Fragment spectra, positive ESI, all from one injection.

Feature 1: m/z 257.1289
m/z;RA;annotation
113.0950;8;
179.1071;5;C11H15O2+ (loss of C4H2N2)
187.0870;6;C11H11N2O+ (loss of C4H6O)
201.1393;9;C13H17N2+ (loss of C2O2)
212.1076;14;C14H14NO+ (loss of CH3NO)
228.0896;13;C13H12N2O2+•
229.0990;20;
229.1341;63;C14H17N2O+ (loss of CO)
242.1055;13;C14H14N2O2+•
257.1294;100;C15H17N2O2+ (precursor)
ID: Composition C15H17N2O2+; not identified further. Estimated probability 1.00. Eluted at 435 s.

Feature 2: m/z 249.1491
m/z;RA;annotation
109.0287;27;C6H5O2+
119.0858;16;C9H11+
161.0965;18;C11H13O+ (loss of C4H8O2)
175.0757;14;C11H11O2+ (loss of C4H10O)
175.1121;14;C12H15O+ (loss of C3H6O2)
189.0914;21;C12H13O2+ (loss of C3H8O)
189.1277;40;C13H17O+ (loss of C2H4O2)
217.1229;30;C14H17O2+ (loss of CH4O)
231.1382;30;C15H19O2+ (loss of H2O)
249.1481;100;C15H21O3+ (precursor)
ID: Composition C15H21O3+; not identified further. Estimated probability 1.00. Eluted at 436 s.

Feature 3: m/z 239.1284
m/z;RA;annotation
93.0701;13;C7H9+
105.0702;8;C8H9+
107.0858;27;C8H11+
119.0858;7;C9H11+
121.0651;9;C8H9O+
133.1015;34;C10H13+
135.1171;22;C10H15+
161.0965;39;C11H13O+ (loss of C2H6O3)
179.1071;100;C11H15O2+ (loss of C2H4O2)
239.1275;16;C13H19O4+ (precursor)
ID: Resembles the [M+H]+ spectrum of Loliolide (CC1(C)CC(O)CC2(C)OC(=O)C=C12, m/z 197.1172); the precursor differs by +C2H2O. That gives C13H18O4 ([M+H]+). Probably an acetyl group added; the site is not known. The link is tentative. Eluted at 437 s.

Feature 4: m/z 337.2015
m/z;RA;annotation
97.0287;34;C5H5O2+
151.0757;38;C9H11O2+
175.1122;13;C12H15O+
189.1278;16;C13H17O+
207.1382;18;C13H19O2+
217.1228;13;C14H17O2+
235.1334;100;C14H19O3+
305.1749;14;C18H25O4+ (loss of CH4O)
319.1535;13;
337.2009;96;C19H29O5+ (precursor)
ID: Composition C19H29O5+; not identified further. Estimated probability 1.00. Eluted at 437 s.

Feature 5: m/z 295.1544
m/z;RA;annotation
107.0857;75;C8H11+
125.0964;100;C8H13O+
157.1017;32;C12H13+
161.0966;32;C11H13O+
175.1123;34;C12H15O+
203.1069;56;C13H15O2+ (loss of C3H8O3)
217.1229;42;C14H17O2+ (loss of C2H6O3)
235.1330;32;C14H19O3+ (loss of C2H4O2)
263.1284;31;C15H19O4+ (loss of CH4O)
295.1544;52;C16H23O5+ (precursor)
ID: Composition C16H23O5+; not identified further. Estimated probability 1.00. Eluted at 438 s.

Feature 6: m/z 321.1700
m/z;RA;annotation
105.0701;38;C8H9+
107.0858;44;C8H11+
119.0857;40;C9H11+
145.1015;45;C11H13+
159.1172;37;C12H15+
197.1326;40;C15H17+
243.1388;47;C16H19O2+ (loss of C2H6O3)
261.1490;46;C16H21O3+ (loss of C2H4O2)
303.1595;51;C18H23O4+ (loss of H2O)
321.1694;100;C18H25O5+ (precursor)
ID: C18H25O5+; most likely C18H24O5 as [M+H]+. No structure assigned. Estimated probability 0.87. Eluted at 438 s.

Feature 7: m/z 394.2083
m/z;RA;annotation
83.0495;15;C5H7O+
101.0600;21;C5H9O2+
111.0443;98;C6H7O2+
115.0757;35;C6H11O2+
129.0549;36;C6H9O3+
143.0707;40;C7H11O3+
161.0813;26;C7H13O4+
185.0814;32;C9H13O4+
217.1077;90;C10H17O5+
359.1714;100;C17H27O8+ (loss of H2O + NH3)
ID: C17H32NO9+; most likely C17H28O9 as [M+NH4]+. No structure assigned. Estimated probability 0.99. Eluted at 439 s.

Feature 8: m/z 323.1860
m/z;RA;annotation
105.0700;69;C8H9+
145.1015;91;C11H13+
157.1016;72;C12H13+
185.1329;61;C14H17+
227.1436;92;C16H19O+ (loss of C2H8O4)
255.1384;80;C17H19O2+ (loss of CH8O3)
273.1489;61;C17H21O3+ (loss of CH6O2)
287.1645;61;C18H23O3+ (loss of 2 H2O)
305.1753;63;C18H25O4+ (loss of H2O)
323.1852;100;C18H27O5+ (precursor)
ID: C18H27O5+; most likely C18H26O5 as [M+H]+. No structure assigned. Estimated probability 0.86. Eluted at 440 s.

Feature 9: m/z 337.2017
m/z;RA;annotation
97.0286;32;C5H5O2+
151.0757;34;C9H11O2+
175.1123;11;C12H15O+
189.1278;14;C13H17O+
207.1385;16;C13H19O2+
217.1233;10;C14H17O2+
235.1335;100;C14H19O3+
287.1644;11;C18H23O3+ (loss of CH6O2)
305.1750;12;C18H25O4+ (loss of CH4O)
337.2012;89;C19H29O5+ (precursor)
ID: Composition C19H29O5+; not identified further. Estimated probability 1.00. Eluted at 445 s.

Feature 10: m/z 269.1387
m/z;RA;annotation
109.0651;70;C7H9O+
137.0964;100;C9H13O+
149.0966;49;C10H13O+
159.0808;35;C11H11O+
173.1329;34;C13H17+ (loss of CH4O5)
177.0914;67;C11H13O2+ (loss of C3H8O3)
191.1071;76;C12H15O2+ (loss of C2H6O3)
209.1168;42;C12H17O3+ (loss of C2H4O2)
219.1385;54;
251.1292;97;C14H19O4+ (loss of H2O)
ID: Composition C14H21O5+; not identified further. Estimated probability 0.99. Eluted at 446 s.

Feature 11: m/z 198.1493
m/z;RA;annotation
81.0703;18;C6H9+
93.0701;28;C7H9+
95.0859;15;C7H11+
97.0649;16;C6H9O+
107.0858;27;C8H11+ (loss of C3H9NO2)
111.1171;13;C8H15+ (loss of C3H5NO2)
135.1171;66;C10H15+ (loss of CH5NO2)
152.1438;60;C10H18N+ (loss of CH2O2)
153.1278;26;C10H17O+ (loss of CH3NO)
198.1495;100;C11H20NO2+ (precursor)
ID: Composition C11H20NO2+; not identified further. Estimated probability 1.00. Eluted at 446 s.

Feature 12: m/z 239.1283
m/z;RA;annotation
105.0338;100;C7H5O+
107.0858;5;C8H11+
119.0858;6;C9H11+
133.1014;6;C10H13+
147.0808;18;C10H11O+ (loss of C3H8O3)
161.0964;7;C11H13O+ (loss of C2H6O3)
163.0758;98;C10H11O2+ (loss of C3H8O2)
179.1070;10;C11H15O2+ (loss of C2H4O2)
207.1023;13;C12H15O3+ (loss of CH4O)
239.1258;4;C13H19O4+ (precursor)
ID: Composition C13H19O4+; not identified further. Likely class: Benzene and substituted derivatives. Estimated probability 1.00. Eluted at 448 s.

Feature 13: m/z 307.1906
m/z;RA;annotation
151.0757;86;C9H11O2+
187.1123;15;C13H15O+
189.1279;21;C13H17O+
191.0706;100;C11H11O3+
207.1385;62;C13H19O2+
229.1229;41;C15H17O2+ (loss of C3H10O2)
247.1333;66;C15H19O3+ (loss of C3H8O)
289.1436;16;
289.1798;30;C18H25O3+ (loss of H2O)
307.1902;51;C18H27O4+ (precursor)
ID: Composition C18H27O4+; not identified further. Estimated probability 1.00. Eluted at 449 s.

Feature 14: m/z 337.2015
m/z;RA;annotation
107.0858;32;C8H11+
109.1015;43;C8H13+
119.0858;37;C9H11+
133.1015;34;C10H13+
145.1015;39;C11H13+
151.0756;48;C9H11O2+
157.1015;35;C12H13+
163.1122;38;C11H15O+
235.1333;87;C14H19O3+
337.2004;100;C19H29O5+ (precursor)
ID: Composition C19H29O5+; not identified further. Estimated probability 0.99. Eluted at 450 s.

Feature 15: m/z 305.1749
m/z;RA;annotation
81.0702;47;C6H9+
95.0857;53;C7H11+
195.1173;44;C15H15+
209.1330;61;C16H17+ (loss of C2H8O4)
213.1278;50;C15H17O+ (loss of C3H8O3)
227.1436;100;C16H19O+ (loss of C2H6O3)
255.1384;96;C17H19O2+ (loss of CH6O2)
273.1489;48;C17H21O3+ (loss of CH4O)
287.1645;84;C18H23O3+ (loss of H2O)
305.1740;73;C18H25O4+ (precursor)
ID: Composition C18H25O4+; not identified further. Estimated probability 1.00. Eluted at 453 s.

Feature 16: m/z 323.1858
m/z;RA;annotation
81.0702;33;C6H9+
119.0857;29;C9H11+
127.0756;43;C7H11O2+
157.1014;42;C12H13+
185.1328;30;C14H17+
195.1172;57;C15H15+
209.1329;100;C16H17+
213.1277;29;C15H17O+
227.1435;86;C16H19O+ (loss of C2H8O4)
255.1382;55;C17H19O2+ (loss of CH8O3)
ID: C18H27O5+; most likely C18H26O5 as [M+H]+. No structure assigned. Estimated probability 0.96. Eluted at 453 s.

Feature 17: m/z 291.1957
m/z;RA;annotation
107.0858;37;C8H11+
119.0858;36;C9H11+
133.1015;39;C10H13+
145.1016;48;C11H13+
157.1016;55;C12H13+
171.1172;37;C13H15+
213.1643;100;C16H21+ (loss of C2H6O3)
241.1594;40;C17H21O+ (loss of CH6O2)
259.1696;85;C17H23O2+ (loss of CH4O)
291.1956;42;C18H27O3+ (precursor)
ID: Composition C18H27O3+; not identified further. Estimated probability 1.00. Eluted at 454 s.

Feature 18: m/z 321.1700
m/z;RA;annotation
107.0858;49;C8H11+
119.0858;47;C9H11+
145.1017;41;C11H13+
157.1017;44;C12H13+
183.1174;43;C14H15+
197.1330;53;C15H17+
225.1283;43;C16H17O+ (loss of C2H8O4)
243.1386;68;C16H19O2+ (loss of C2H6O3)
303.1595;59;C18H23O4+ (loss of H2O)
321.1697;100;C18H25O5+ (precursor)
ID: Composition C18H25O5+; not identified further. Estimated probability 1.00. Eluted at 456 s.

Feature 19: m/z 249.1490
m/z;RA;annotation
95.0493;78;C6H7O+
119.0857;33;C9H11+
147.0807;100;C10H11O+
171.1171;23;C13H15+ (loss of C2H6O3)
175.0758;27;C11H11O2+ (loss of C4H10O)
189.0919;22;C12H13O2+ (loss of C3H8O)
189.1277;36;C13H17O+ (loss of C2H4O2)
203.1435;26;C14H19O+ (loss of CH2O2)
231.1384;45;C15H19O2+ (loss of H2O)
249.1493;100;C15H21O3+ (precursor)
ID: Composition C15H21O3+; not identified further. Estimated probability 1.00. Eluted at 456 s.

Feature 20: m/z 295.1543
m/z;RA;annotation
107.0858;41;C8H11+
119.0859;40;C9H11+
175.1122;47;C12H15O+
203.1068;43;C13H15O2+ (loss of C3H8O3)
217.1229;100;C14H17O2+ (loss of C2H6O3)
235.1329;58;C14H19O3+ (loss of C2H4O2)
245.1174;54;C15H17O3+ (loss of CH6O2)
263.1281;77;C15H19O4+ (loss of CH4O)
277.1442;44;C16H21O4+ (loss of H2O)
295.1537;66;C16H23O5+ (precursor)
ID: Composition C16H23O5+; not identified further. Estimated probability 0.99. Eluted at 457 s.

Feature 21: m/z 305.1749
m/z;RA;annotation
131.0858;33;C10H11+
145.1016;35;C11H13+
157.1015;45;C12H13+
159.1172;32;C12H15+
171.1173;32;C13H15+
185.1331;32;C14H17+
213.1280;39;C15H17O+ (loss of C3H8O3)
227.1435;45;C16H19O+ (loss of C2H6O3)
287.1647;100;C18H23O3+ (loss of H2O)
305.1747;93;C18H25O4+ (precursor)
ID: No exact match. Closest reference: parthenolide, C=C1C(=O)OC2C1CCC(C)=CCCC1(C)OC21 ([M+H]+ 249.1485), shifted by +56.0262 (+C3H4O). Formula C18H24O4, [M+H]+. The scaffold is a hypothesis. Eluted at 459 s.

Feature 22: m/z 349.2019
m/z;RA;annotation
81.0702;38;C6H9+
93.0702;39;C7H9+
95.0857;38;C7H11+
107.0857;38;C8H11+
109.1014;42;C8H13+
119.0858;39;C9H11+
145.1015;47;C11H13+
157.1016;46;C12H13+
331.1913;48;C20H27O4+ (loss of H2O)
349.2012;100;C20H29O5+ (precursor)
ID: Composition C20H29O5+; not identified further. Estimated probability 1.00. Eluted at 459 s.

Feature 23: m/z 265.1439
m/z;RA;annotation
145.1015;70;C11H13+
159.1173;38;C12H15+
173.0966;37;C12H13O+ (loss of C3H8O3)
187.1124;35;C13H15O+ (loss of C2H6O3)
191.1072;100;C12H15O2+ (loss of C3H6O2)
205.1227;72;C13H17O2+ (loss of C2H4O2)
219.1385;76;C14H19O2+ (loss of CH2O2)
233.1174;44;C14H17O3+ (loss of CH4O)
247.1333;68;C15H19O3+ (loss of H2O)
265.1437;92;C15H21O4+ (precursor)
ID: Composition C15H21O4+; not identified further. Estimated probability 1.00. Eluted at 461 s.

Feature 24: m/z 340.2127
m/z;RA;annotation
145.1015;42;C11H13+
185.1331;40;C14H17+
227.1436;100;C16H19O+
245.1541;58;C16H21O2+ (loss of C2H9NO3)
255.1385;81;C17H19O2+ (loss of CH11NO3)
259.1698;65;C17H23O2+ (loss of CH7NO3)
273.1491;77;C17H21O3+ (loss of CH9NO2)
287.1649;56;C18H23O3+ (loss of 2 H2O + NH3)
305.1750;64;C18H25O4+ (loss of H2O + NH3)
323.1862;61;C18H27O5+ (loss of NH3)
ID: C18H30NO5+; most likely C18H26O5 as [M+NH4]+. No structure assigned. Estimated probability 0.97. Eluted at 464 s.

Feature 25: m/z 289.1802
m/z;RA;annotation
169.1016;34;C13H13+
187.1122;15;C13H15O+
197.1329;19;C15H17+ (loss of C3H8O3)
211.1487;83;C16H19+ (loss of C2H6O3)
213.1279;19;C15H17O+ (loss of C3H8O2)
229.1593;100;C16H21O+ (loss of C2H4O2)
239.1437;26;C17H19O+ (loss of CH6O2)
257.1541;32;C17H21O2+ (loss of CH4O)
271.1696;21;C18H23O2+ (loss of H2O)
289.1799;23;C18H25O3+ (precursor)
ID: Composition C18H25O3+; not identified further. Estimated probability 1.00. Eluted at 464 s.

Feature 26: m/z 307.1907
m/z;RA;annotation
81.0702;26;C6H9+
109.0651;20;C7H9O+
143.0705;17;C7H11O3+
197.1329;34;C15H17+
211.1486;22;C16H19+ (loss of C2H8O4)
215.1437;50;C15H19O+ (loss of C3H8O3)
221.1332;22;C17H17+ (loss of CH10O4)
229.1592;22;C16H21O+ (loss of C2H6O3)
239.1436;66;C17H19O+ (loss of CH8O3)
257.1541;100;C17H21O2+ (loss of CH6O2)
ID: Composition C18H27O4+; not identified further. Estimated probability 0.93. Eluted at 465 s.

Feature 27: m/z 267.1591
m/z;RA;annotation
97.0650;34;C6H9O+
165.0915;31;C10H13O2+
189.1279;33;C13H17O+ (loss of C2H6O3)
193.1228;37;C12H17O2+ (loss of C3H6O2)
207.1021;25;C12H15O3+ (loss of C3H8O)
207.1384;99;C13H19O2+ (loss of C2H4O2)
217.1230;52;C14H17O2+ (loss of CH6O2)
235.1334;100;C14H19O3+ (loss of CH4O)
249.1484;26;C15H21O3+ (loss of H2O)
267.1599;90;C15H23O4+ (precursor)
ID: Composition C15H23O4+; not identified further. Estimated probability 1.00. Eluted at 468 s.

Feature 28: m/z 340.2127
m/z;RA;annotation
105.0701;29;C8H9+
145.1015;41;C11H13+
185.1331;32;C14H17+
209.1331;32;C16H17+
227.1436;66;C16H19O+
255.1385;83;C17H19O2+ (loss of CH11NO3)
273.1490;55;C17H21O3+ (loss of CH9NO2)
287.1645;54;C18H23O3+ (loss of 2 H2O + NH3)
305.1746;53;C18H25O4+ (loss of H2O + NH3)
323.1857;100;C18H27O5+ (loss of NH3)
ID: C18H30NO5+; most likely C18H26O5 as [M+NH4]+. No structure assigned. Estimated probability 0.97. Eluted at 470 s.

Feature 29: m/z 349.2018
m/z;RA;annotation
93.0702;36;C7H9+
95.0858;40;C7H11+
107.0858;47;C8H11+
119.0859;49;C9H11+
133.1014;35;C10H13+
145.1015;43;C11H13+
285.1854;35;C19H25O2+ (loss of CH2O2 + H2O)
331.1540;35;
331.1911;46;C20H27O4+ (loss of H2O)
349.2010;100;C20H29O5+ (precursor)
ID: Composition C20H29O5+; not identified further. Estimated probability 1.00. Eluted at 471 s.

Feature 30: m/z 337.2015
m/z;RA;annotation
97.0287;26;C5H5O2+
151.0758;35;C9H11O2+
175.1122;9;C12H15O+
189.1278;13;C13H17O+
207.1384;16;C13H19O2+
217.1230;9;C14H17O2+
235.1335;92;C14H19O3+
305.1748;11;C18H25O4+ (loss of CH4O)
319.1908;6;C19H27O4+ (loss of H2O)
337.2012;100;C19H29O5+ (precursor)
ID: Composition C19H29O5+; not identified further. Estimated probability 1.00. Eluted at 473 s.

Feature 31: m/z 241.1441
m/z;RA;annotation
107.0857;6;C8H11+
123.0807;10;C8H11O+
131.0858;12;C10H11+
149.0965;7;C10H13O+ (loss of C3H8O3)
159.0809;9;C11H11O+ (loss of C2H10O3)
163.1121;8;C11H15O+ (loss of C2H6O3)
167.1070;26;C10H15O2+ (loss of C3H6O2)
177.0914;14;C11H13O2+ (loss of C2H8O2)
191.1071;44;C12H15O2+ (loss of CH6O2)
209.1177;100;C12H17O3+ (loss of CH4O)
ID: C13H21O4+; most likely C13H20O4 as [M+H]+. No structure assigned. Estimated probability 0.99. Eluted at 474 s.

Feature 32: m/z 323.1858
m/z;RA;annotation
145.1013;81;C11H13+
157.1013;56;C12H13+
159.1169;61;C12H15+
185.1326;99;C14H17+
199.1482;65;C15H19+
227.1432;100;C16H19O+ (loss of C2H8O4)
231.1018;73;
245.1536;56;C16H21O2+ (loss of C2H6O3)
255.1380;66;C17H19O2+ (loss of CH8O3)
273.1484;67;C17H21O3+ (loss of CH6O2)
ID: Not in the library, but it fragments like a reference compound (COC(=O)C1=CC(O)C23OC1CC2(C)CCC(C(C)C)O3) offset by +26.0157 = +C2H2. Ion C18H27O5+, neutral C18H26O5. The scaffold is a hypothesis. Eluted at 475 s.

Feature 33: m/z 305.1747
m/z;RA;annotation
145.1015;22;C11H13+
157.1016;23;C12H13+
185.1329;43;C14H17+
199.1486;24;C15H19+
227.1436;40;C16H19O+ (loss of C2H6O3)
231.1022;27;C14H15O3+ (loss of C4H10O)
255.1385;27;C17H19O2+ (loss of CH6O2)
259.1696;22;C17H23O2+ (loss of CH2O2)
287.1644;39;C18H23O3+ (loss of H2O)
305.1737;100;C18H25O4+ (precursor)
ID: Composition C18H25O4+; not identified further. Estimated probability 1.00. Eluted at 476 s.

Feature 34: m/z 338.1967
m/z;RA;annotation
105.0700;38;C8H9+
119.0857;35;C9H11+
157.1015;42;C12H13+
183.1172;81;C14H15+
197.1328;82;C15H17+
225.1279;100;C16H17O+
243.1383;67;C16H19O2+ (loss of C2H9NO3)
253.1226;55;C17H17O2+ (loss of CH11NO3)
271.1331;79;C17H19O3+ (loss of CH9NO2)
321.1700;55;C18H25O5+ (loss of NH3)
ID: C18H28NO5+; most likely C18H24O5 as [M+NH4]+. No structure assigned. Estimated probability 1.00. Eluted at 479 s.

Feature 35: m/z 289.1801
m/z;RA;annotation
95.0857;25;C7H11+
113.0963;28;C7H13O+
169.1014;26;C13H13+
193.1591;31;C13H21O+ (loss of C5H4O2)
211.1494;27;C16H19+ (loss of C2H6O3)
212.1368;34;
221.1541;100;C14H21O2+ (loss of C4H4O)
229.1593;36;C16H21O+ (loss of C2H4O2)
271.1696;26;C18H23O2+ (loss of H2O)
289.1799;83;C18H25O3+ (precursor)
ID: Composition C18H25O3+; not identified further. Estimated probability 0.98. Eluted at 480 s.

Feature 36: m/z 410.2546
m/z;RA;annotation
121.1014;39;C9H13+
131.0858;32;C10H11+
157.1017;28;C12H13+
159.1173;29;C12H15+
177.0914;30;C11H13O2+
195.1173;34;C15H15+
241.1229;40;
251.1800;41;C19H23+
279.1744;29;C20H23O+
297.1849;100;C20H25O2+
ID: C22H36NO6+; most likely C22H32O6 as [M+NH4]+. No structure assigned. Estimated probability 0.94. Eluted at 481 s.

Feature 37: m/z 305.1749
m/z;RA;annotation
145.1015;26;C11H13+
157.1017;25;C12H13+
173.0965;37;C12H13O+
175.1123;39;C12H15O+
213.1280;26;C15H17O+ (loss of C3H8O3)
227.1438;32;C16H19O+ (loss of C2H6O3)
231.1385;40;C15H19O2+ (loss of C3H6O2)
273.1490;26;C17H21O3+ (loss of CH4O)
287.1647;29;C18H23O3+ (loss of H2O)
305.1747;100;C18H25O4+ (precursor)
ID: Composition C18H25O4+; not identified further. Estimated probability 1.00. Eluted at 482 s.

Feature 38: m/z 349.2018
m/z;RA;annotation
95.0857;51;C7H11+
105.0701;53;C8H9+
107.0858;42;C8H11+
119.0858;47;C9H11+
133.1014;37;C10H13+
145.1015;56;C11H13+
159.1172;40;C12H15+
285.1849;100;C19H25O2+ (loss of CH2O2 + H2O)
313.1801;79;C20H25O3+ (loss of 2 H2O)
349.2011;56;C20H29O5+ (precursor)
ID: C20H29O5+; most likely C20H28O5 as [M+H]+. No structure assigned. Estimated probability 0.83. Eluted at 483 s.

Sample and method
Source given for the study: environmental samples
Acquired on: Q Exactive
Study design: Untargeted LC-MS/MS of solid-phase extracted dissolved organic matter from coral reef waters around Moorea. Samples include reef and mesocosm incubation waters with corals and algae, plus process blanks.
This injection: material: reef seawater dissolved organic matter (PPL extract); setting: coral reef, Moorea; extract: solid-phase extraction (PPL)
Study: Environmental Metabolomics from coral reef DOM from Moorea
